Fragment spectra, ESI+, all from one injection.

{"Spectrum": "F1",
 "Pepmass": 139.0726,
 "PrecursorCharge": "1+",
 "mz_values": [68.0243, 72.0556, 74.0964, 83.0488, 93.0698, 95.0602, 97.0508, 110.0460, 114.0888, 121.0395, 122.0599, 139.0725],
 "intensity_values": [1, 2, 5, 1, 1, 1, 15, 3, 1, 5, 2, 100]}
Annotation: The ion is C4H7N6+. Possibly formed in the source. Eluted at 0.3 min.

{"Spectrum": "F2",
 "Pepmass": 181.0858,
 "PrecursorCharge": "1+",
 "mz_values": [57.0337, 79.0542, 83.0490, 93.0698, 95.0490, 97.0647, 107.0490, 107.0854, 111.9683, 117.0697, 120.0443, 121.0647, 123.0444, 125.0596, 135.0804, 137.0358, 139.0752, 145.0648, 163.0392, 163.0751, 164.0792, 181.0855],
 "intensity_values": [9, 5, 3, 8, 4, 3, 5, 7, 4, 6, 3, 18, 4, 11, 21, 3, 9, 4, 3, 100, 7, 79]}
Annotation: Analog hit: Terrein | CC=CC1=CC(=O)C(O)C1O | [M+H]+ | delta +26.0157 | +C2H2. Ion C10H13O3+, neutral C10H12O3. The formula is firmer than the structure. Eluted at 1.1 min.
Peak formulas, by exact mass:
  181.0855 = precursor
  163.0751 = C10H11O2+ (H2O lost)
  145.0648 = C10H9O+ (2 H2O lost)
  135.0804 = C9H11O+ (CH2O2 lost)
  121.0647 = C8H9O+ (C2H4O2 lost)
  117.0697 = C9H9+ (CH2O2 + H2O lost)
  107.0854 = C8H11+ (C2H2O3 lost)
  95.0490 = C6H7O+ (C4H6O2 lost)
  93.0698 = C7H9+ (C3H4O3 lost)
  79.0542 = C6H7+

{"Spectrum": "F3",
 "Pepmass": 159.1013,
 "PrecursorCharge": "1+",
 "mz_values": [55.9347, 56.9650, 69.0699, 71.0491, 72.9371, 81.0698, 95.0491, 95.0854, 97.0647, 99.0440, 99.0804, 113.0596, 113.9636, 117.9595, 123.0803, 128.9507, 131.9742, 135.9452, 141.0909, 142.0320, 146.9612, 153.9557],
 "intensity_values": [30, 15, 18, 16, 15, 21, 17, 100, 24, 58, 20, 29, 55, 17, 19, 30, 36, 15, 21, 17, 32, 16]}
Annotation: C8H15O3+; most likely C8H14O3 as [M+H]+. No structure assigned. Eluted at 1.1 min.
Peak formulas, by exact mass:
  141.0909 = C8H13O2+ (H2O lost)
  123.0803 = C8H11O+ (2 H2O lost)
  113.0596 = C6H9O2+ (C2H6O lost)
  99.0804 = C6H11O+ (C2H4O2 lost)
  99.0440 = C5H7O2+ (C3H8O lost)
  97.0647 = C6H9O+ (C2H6O2 lost)
  95.0854 = C7H11+ (CH2O2 + H2O lost)
  95.0491 = C6H7O+ (C2H8O2 lost)
  81.0698 = C6H9+ (C2H6O3 lost)
  71.0491 = C4H7O+ (C4H8O2 lost)
  69.0699 = C5H9+ (C3H6O3 lost)

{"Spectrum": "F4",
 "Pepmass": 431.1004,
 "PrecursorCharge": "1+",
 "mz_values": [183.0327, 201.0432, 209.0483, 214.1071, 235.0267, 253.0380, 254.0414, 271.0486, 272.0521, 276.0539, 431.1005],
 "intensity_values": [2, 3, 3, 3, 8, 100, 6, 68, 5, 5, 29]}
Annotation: Unknown. Eluted at 1.9 min.

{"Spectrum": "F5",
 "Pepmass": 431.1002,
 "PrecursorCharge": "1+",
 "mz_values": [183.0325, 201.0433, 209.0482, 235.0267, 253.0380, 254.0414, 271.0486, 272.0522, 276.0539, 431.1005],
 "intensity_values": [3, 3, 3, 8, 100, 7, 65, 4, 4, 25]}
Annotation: Unknown. Eluted at 2.3 min.

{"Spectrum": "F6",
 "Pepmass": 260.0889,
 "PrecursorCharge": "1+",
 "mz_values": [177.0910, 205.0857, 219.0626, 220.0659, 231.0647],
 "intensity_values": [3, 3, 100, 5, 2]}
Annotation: The ion is C12H15NNaO4+. Another ion of the same compound would help confirm this. Eluted at 2.3 min.
Peak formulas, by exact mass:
  219.0626 = C10H12NaO4+ (C2H3N lost)

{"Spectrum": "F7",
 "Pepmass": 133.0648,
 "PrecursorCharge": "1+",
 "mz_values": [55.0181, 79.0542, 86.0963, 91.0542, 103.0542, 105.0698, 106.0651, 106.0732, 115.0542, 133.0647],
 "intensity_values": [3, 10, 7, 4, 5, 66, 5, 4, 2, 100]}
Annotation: C9H8O, seen as [M+H]+. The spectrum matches cinnamaldehyde, O=CC=Cc1ccccc1 (MSI level 2). Eluted at 2.5 min.
Peak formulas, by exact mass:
  133.0647 = precursor
  115.0542 = C9H7+ (H2O lost)
  105.0698 = C8H9+ (CO lost)
  103.0542 = C8H7+ (CH2O lost)
  91.0542 = C7H7+ (C2H2O lost)
  79.0542 = C6H7+ (C3H2O lost)
  55.0181 = C3H3O+ (C6H6 lost)

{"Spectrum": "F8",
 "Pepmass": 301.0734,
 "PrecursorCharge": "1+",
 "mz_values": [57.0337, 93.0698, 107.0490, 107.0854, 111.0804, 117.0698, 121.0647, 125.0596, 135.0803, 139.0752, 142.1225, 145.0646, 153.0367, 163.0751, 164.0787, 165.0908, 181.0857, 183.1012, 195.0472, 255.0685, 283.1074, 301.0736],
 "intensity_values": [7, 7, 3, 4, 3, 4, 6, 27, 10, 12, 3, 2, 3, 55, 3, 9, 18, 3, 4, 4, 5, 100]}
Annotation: C13H17O6S+; most likely C13H16O6S as [M+H]+. No structure assigned. Eluted at 2.8 min.
Peak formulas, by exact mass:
  301.0736 = precursor
  255.0685 = C12H15O4S+ (CH2O2 lost)
  195.0472 = C10H11O2S+
  183.1012 = C10H15O3+
  181.0857 = C10H13O3+
  165.0908 = C10H13O2+
  163.0751 = C10H11O2+
  153.0367 = C8H9OS+
  139.0752 = C8H11O2+
  135.0803 = C9H11O+
  125.0596 = C7H9O2+
  121.0647 = C8H9O+
  117.0698 = C9H9+
  111.0804 = C7H11O+
  107.0854 = C8H11+
  107.0490 = C7H7O+
  93.0698 = C7H9+
  57.0337 = C3H5O+

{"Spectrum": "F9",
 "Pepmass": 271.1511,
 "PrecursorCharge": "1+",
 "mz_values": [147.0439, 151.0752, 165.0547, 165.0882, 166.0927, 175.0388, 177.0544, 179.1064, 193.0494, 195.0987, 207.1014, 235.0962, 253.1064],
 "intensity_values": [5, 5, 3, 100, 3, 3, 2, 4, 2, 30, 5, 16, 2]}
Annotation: The ion is C10H19N6O3+. Another ion of the same compound would help confirm this. Eluted at 3.0 min.
Peak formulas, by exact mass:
  195.0987 = C7H11N6O+ (C3H8O2 lost)
  165.0882 = C6H9N6+

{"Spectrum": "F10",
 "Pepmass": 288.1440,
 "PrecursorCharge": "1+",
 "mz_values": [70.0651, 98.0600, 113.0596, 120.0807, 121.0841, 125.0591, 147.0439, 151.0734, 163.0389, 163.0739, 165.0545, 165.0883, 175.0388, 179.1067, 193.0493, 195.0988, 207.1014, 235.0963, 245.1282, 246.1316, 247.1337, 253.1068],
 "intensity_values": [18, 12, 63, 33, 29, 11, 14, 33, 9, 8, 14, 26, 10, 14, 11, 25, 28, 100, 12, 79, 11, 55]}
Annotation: The ion is C13H22NO6+. Eluted at 3.1 min.
Peak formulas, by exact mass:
  253.1068 = C13H17O5+ (H2O + NH3 lost)
  235.0963 = C13H15O4+ (2 H2O + NH3 lost)
  207.1014 = C12H15O3+ (CH7NO3 lost)
  193.0493 = C10H9O4+ (C3H13NO2 lost)
  179.1067 = C11H15O2+
  175.0388 = C10H7O3+
  147.0439 = C9H7O2+
  125.0591 = C7H9O2+
  113.0596 = C6H9O2+

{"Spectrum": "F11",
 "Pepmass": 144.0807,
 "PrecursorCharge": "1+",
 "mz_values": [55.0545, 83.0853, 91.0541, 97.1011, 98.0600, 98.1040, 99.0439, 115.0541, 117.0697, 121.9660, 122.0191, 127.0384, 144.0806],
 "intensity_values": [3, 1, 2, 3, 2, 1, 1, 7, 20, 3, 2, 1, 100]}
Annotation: The ion is C10H10N+. Eluted at 3.4 min.
Peak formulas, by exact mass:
  144.0806 = precursor
  117.0697 = C9H9+ (HCN lost)
  115.0541 = C9H7+ (CH3N lost)
  91.0541 = C7H7+ (C3H3N lost)
  55.0545 = C4H7+ (C6H3N lost)

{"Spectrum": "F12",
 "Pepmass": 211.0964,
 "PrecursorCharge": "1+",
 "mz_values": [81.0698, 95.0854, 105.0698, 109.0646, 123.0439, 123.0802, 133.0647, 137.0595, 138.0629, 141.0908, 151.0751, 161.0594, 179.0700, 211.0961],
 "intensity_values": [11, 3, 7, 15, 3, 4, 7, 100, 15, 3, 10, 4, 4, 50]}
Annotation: The ion is C11H15O4+. Eluted at 3.6 min.
Peak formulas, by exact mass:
  211.0961 = precursor
  151.0751 = C9H11O2+ (C2H4O2 lost)
  137.0595 = C8H9O2+ (C3H6O2 lost)
  133.0647 = C9H9O+ (C2H6O3 lost)
  109.0646 = C7H9O+
  105.0698 = C8H9+
  81.0698 = C6H9+

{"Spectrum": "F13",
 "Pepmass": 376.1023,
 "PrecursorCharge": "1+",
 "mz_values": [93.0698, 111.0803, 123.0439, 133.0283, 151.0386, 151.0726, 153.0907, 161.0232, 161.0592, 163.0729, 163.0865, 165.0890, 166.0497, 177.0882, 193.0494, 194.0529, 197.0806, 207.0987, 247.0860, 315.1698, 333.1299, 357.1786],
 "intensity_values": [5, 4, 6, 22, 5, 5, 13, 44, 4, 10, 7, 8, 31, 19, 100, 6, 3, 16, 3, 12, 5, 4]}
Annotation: C18H18NO8+; most likely C18H17NO8 as [M+H]+. No structure assigned. Eluted at 3.8 min.
Peak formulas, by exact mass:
  193.0494 = C10H9O4+
  166.0497 = C8H8NO3+
  161.0232 = C9H5O3+
  153.0907 = C9H13O2+
  151.0386 = C8H7O3+
  133.0283 = C8H5O2+
  123.0439 = C7H7O2+
  111.0803 = C7H11O+
  93.0698 = C7H9+

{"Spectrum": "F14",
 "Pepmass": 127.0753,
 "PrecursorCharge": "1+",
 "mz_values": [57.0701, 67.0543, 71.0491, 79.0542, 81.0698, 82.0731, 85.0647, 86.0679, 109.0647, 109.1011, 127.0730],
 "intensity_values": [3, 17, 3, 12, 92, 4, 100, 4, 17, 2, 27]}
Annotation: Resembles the [M+H]+ spectrum of Benzyl alcohol (OCc1ccccc1, m/z 109.0648); the precursor differs by +H2O. That gives C7H11O2+. Probably water added: a hydrated form, or a less dehydrated ion of the same compound; the site is not known. Treat the relationship as a lead only. Eluted at 3.9 min.
Peak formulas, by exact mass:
  109.0647 = C7H9O+ (H2O lost)
  85.0647 = C5H9O+ (C2H2O lost)
  81.0698 = C6H9+ (CH2O2 lost)
  79.0542 = C6H7+ (CH4O2 lost)
  71.0491 = C4H7O+ (C3H4O lost)
  67.0543 = C5H7+ (C2H4O2 lost)

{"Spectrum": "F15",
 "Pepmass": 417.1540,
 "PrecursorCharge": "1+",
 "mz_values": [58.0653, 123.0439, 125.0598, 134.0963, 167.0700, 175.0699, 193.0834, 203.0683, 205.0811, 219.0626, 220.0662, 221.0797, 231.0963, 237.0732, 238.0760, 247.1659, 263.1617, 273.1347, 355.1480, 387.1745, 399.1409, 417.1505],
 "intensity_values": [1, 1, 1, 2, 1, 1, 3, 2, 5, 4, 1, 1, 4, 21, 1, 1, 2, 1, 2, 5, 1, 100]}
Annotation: No annotation. Eluted at 3.9 min.

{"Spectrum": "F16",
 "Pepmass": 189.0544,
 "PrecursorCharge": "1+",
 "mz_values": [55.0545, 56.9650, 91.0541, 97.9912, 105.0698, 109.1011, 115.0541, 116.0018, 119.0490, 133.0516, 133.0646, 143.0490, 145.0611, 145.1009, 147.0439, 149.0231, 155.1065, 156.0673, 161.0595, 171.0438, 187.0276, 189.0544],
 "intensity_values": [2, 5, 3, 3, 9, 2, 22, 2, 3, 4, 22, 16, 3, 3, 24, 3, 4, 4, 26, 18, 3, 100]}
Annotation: The ion is C11H9O3+. Eluted at 4.0 min.
Peak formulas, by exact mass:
  189.0544 = precursor
  171.0438 = C11H7O2+ (H2O lost)
  161.0595 = C10H9O2+ (CO lost)
  149.0231 = C8H5O3+ (C3H4 lost)
  147.0439 = C9H7O2+ (C2H2O lost)
  143.0490 = C10H7O+ (CH2O2 lost)
  133.0646 = C9H9O+ (C2O2 lost)
  119.0490 = C8H7O+ (C3H2O2 lost)
  115.0541 = C9H7+ (C2H2O3 lost)
  105.0698 = C8H9+ (C3O3 lost)
  91.0541 = C7H7+ (C4H2O3 lost)

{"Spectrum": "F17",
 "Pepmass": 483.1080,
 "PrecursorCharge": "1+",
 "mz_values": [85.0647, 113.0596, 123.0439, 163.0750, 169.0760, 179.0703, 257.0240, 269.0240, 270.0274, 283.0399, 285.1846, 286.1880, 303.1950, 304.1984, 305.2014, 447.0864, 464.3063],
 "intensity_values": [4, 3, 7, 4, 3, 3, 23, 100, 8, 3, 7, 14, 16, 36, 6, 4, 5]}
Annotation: No confident match or formula. Eluted at 4.0 min.

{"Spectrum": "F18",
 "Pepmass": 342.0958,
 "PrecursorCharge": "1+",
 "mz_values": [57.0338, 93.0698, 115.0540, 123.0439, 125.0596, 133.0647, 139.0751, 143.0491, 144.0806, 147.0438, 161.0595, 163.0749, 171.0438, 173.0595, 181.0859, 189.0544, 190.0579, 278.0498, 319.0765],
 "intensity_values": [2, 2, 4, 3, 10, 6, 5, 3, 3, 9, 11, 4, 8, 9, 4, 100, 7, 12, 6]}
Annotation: The ion is C18H16NO6+. Eluted at 4.0 min.
Peak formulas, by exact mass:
  189.0544 = C11H9O3+
  173.0595 = C11H9O2+
  171.0438 = C11H7O2+
  161.0595 = C10H9O2+
  147.0438 = C9H7O2+
  139.0751 = C8H11O2+
  133.0647 = C9H9O+
  125.0596 = C7H9O2+
  115.0540 = C9H7+

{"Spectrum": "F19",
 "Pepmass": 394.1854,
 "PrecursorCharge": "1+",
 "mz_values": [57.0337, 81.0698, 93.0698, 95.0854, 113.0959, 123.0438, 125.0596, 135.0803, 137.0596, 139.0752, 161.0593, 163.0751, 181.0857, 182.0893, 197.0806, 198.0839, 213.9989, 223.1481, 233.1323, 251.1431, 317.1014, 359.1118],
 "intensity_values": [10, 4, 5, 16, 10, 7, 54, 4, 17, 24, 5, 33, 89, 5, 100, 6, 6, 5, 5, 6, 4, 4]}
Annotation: C20H28NO7+; most likely C20H24O7 as [M+NH4]+. No structure assigned. Eluted at 4.2 min.
Peak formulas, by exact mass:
  317.1014 = C17H17O6+ (C3H11NO lost)
  251.1431 = C18H19O+
  233.1323 = C18H17+
  223.1481 = C17H19+
  213.9989 = C7H4NO7+
  197.0806 = C10H13O4+
  181.0857 = C10H13O3+
  163.0751 = C10H11O2+
  161.0593 = C10H9O2+
  139.0752 = C8H11O2+
  137.0596 = C8H9O2+
  125.0596 = C7H9O2+
  123.0438 = C7H7O2+
  113.0959 = C7H13O+
  95.0854 = C7H11+
  93.0698 = C7H9+
  81.0698 = C6H9+
  57.0337 = C3H5O+

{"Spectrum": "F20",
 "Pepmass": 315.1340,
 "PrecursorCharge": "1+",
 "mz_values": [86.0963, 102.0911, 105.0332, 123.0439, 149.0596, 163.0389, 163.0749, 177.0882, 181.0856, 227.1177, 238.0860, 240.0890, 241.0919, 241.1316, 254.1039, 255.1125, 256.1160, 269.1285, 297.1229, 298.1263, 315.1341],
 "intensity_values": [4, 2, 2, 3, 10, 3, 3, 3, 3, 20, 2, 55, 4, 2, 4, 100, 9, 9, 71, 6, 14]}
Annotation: C17H19N2O4+; most likely C17H18N2O4 as [M+H]+. No structure assigned. Eluted at 4.2 min.
Peak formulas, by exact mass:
  315.1341 = precursor
  297.1229 = C17H17N2O3+ (H2O lost)
  269.1285 = C16H17N2O2+ (CH2O2 lost)
  255.1125 = C15H15N2O2+ (C2H4O2 lost)
  240.0890 = C14H12N2O2+•
  227.1177 = C14H15N2O+ (C3H4O3 lost)
  149.0596 = C9H9O2+

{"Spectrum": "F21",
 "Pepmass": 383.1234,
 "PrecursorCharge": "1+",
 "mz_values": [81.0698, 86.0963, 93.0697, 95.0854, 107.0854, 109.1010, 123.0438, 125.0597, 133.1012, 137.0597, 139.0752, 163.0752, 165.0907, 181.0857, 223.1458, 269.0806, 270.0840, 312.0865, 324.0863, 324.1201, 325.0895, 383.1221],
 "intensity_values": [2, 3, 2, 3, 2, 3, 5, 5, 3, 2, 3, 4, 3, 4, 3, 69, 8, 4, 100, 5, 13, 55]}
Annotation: Formula only (level 4): C20H18N2O6, [M+H]+. Eluted at 4.2 min.
Peak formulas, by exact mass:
  383.1221 = precursor
  324.0863 = C18H14NO5+ (C2H5NO lost)
  312.0865 = C17H14NO5+ (C3H5NO lost)
  269.0806 = C16H13O4+
  163.0752 = C10H11O2+
  125.0597 = C7H9O2+
  123.0438 = C7H7O2+

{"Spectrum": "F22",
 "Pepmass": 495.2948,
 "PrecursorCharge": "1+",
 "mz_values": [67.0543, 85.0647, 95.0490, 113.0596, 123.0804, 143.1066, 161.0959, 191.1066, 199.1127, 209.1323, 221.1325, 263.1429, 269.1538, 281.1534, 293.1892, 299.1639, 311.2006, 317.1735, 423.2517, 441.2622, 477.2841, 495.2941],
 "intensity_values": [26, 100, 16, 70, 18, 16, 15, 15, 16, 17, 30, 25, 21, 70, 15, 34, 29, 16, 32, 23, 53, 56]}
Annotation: C27H43O8+; most likely C27H42O8 as [M+H]+. No structure assigned. Eluted at 4.3 min.
Peak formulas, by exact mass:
  495.2941 = precursor
  477.2841 = C27H41O7+ (H2O lost)
  441.2622 = C27H37O5+ (3 H2O lost)
  423.2517 = C27H35O4+ (H8O4 lost)
  317.1735 = C19H25O4+
  269.1538 = C18H21O2+
  263.1429 = C19H19O+
  221.1325 = C17H17+
  209.1323 = C16H17+
  191.1066 = C12H15O2+
  161.0959 = C11H13O+
  143.1066 = C8H15O2+
  123.0804 = C8H11O+
  113.0596 = C6H9O2+
  95.0490 = C6H7O+
  85.0647 = C5H9O+
  67.0543 = C5H7+

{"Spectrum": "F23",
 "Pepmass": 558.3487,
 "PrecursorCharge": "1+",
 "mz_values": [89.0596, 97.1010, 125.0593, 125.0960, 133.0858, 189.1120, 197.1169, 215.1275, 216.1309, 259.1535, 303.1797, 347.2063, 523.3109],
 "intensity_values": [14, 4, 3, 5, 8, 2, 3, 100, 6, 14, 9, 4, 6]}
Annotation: C25H52NO12+; most likely C25H48O12 as [M+NH4]+. No structure assigned. Eluted at 4.3 min.
Possible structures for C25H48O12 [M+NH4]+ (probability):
  O=C(O)CCCCCCCC(=O)OCCOCCOCCOCCOCCOCCOCCOCCO (in silico): 0.13
  O=C(CCCCCCCC(=O)OCCOCCOCCOCCO)OCCOCCOCCOCCO (in silico): 0.09
  not listed: 0.78
Peak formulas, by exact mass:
  523.3109 = C25H47O11+ (H2O + NH3 lost)
  303.1797 = C15H27O6+
  259.1535 = C13H23O5+
  215.1275 = C11H19O4+
  133.0858 = C6H13O3+
  125.0960 = C8H13O+
  97.1010 = C7H13+
  89.0596 = C4H9O2+

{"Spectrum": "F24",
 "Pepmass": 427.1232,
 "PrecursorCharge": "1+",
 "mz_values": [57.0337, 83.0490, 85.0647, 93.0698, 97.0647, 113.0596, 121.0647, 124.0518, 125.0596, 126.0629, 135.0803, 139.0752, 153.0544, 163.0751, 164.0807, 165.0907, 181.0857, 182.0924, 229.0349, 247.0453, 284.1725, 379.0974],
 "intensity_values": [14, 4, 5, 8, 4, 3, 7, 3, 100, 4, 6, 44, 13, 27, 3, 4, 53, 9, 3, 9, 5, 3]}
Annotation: Formula C19H22O11 ([M+H]+), rings plus double bonds: 9. No structure assigned. Eluted at 4.4 min.
Peak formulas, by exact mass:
  247.0453 = C9H11O8+
  181.0857 = C10H13O3+
  165.0907 = C10H13O2+
  163.0751 = C10H11O2+
  153.0544 = C8H9O3+
  139.0752 = C8H11O2+
  135.0803 = C9H11O+
  125.0596 = C7H9O2+
  121.0647 = C8H9O+
  97.0647 = C6H9O+
  93.0698 = C7H9+
  85.0647 = C5H9O+
  83.0490 = C5H7O+
  57.0337 = C3H5O+

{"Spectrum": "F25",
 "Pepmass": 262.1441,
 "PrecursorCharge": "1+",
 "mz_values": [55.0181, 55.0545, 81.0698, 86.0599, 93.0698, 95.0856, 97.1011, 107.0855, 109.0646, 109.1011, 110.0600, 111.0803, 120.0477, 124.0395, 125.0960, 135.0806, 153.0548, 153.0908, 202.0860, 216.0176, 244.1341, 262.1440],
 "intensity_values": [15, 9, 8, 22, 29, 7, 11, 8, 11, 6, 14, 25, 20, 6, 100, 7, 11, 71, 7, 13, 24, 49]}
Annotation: The ion is C15H20NO3+. Eluted at 4.4 min.
Peak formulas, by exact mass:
  262.1440 = precursor
  202.0860 = C12H12NO2+ (C3H8O lost)
  153.0908 = C9H13O2+
  153.0548 = C8H9O3+
  135.0806 = C9H11O+
  125.0960 = C8H13O+
  124.0395 = C6H6NO2+
  111.0803 = C7H11O+
  110.0600 = C6H8NO+
  109.1011 = C8H13+
  109.0646 = C7H9O+
  107.0855 = C8H11+
  97.1011 = C7H13+
  95.0856 = C7H11+
  93.0698 = C7H9+
  86.0599 = C4H8NO+
  81.0698 = C6H9+
  55.0545 = C4H7+
  55.0181 = C3H3O+

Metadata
Species: Alternaria
Mass spectrometer: Q Exactive
Study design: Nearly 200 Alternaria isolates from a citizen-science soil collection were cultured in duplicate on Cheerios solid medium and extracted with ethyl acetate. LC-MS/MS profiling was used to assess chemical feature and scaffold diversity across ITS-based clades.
Extract: ethyl acetate
Method: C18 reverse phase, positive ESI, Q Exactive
Material: fungal culture extract
Time: 3 weeks
Data set: Chemical and Genetic Fungal Diversity
Accession: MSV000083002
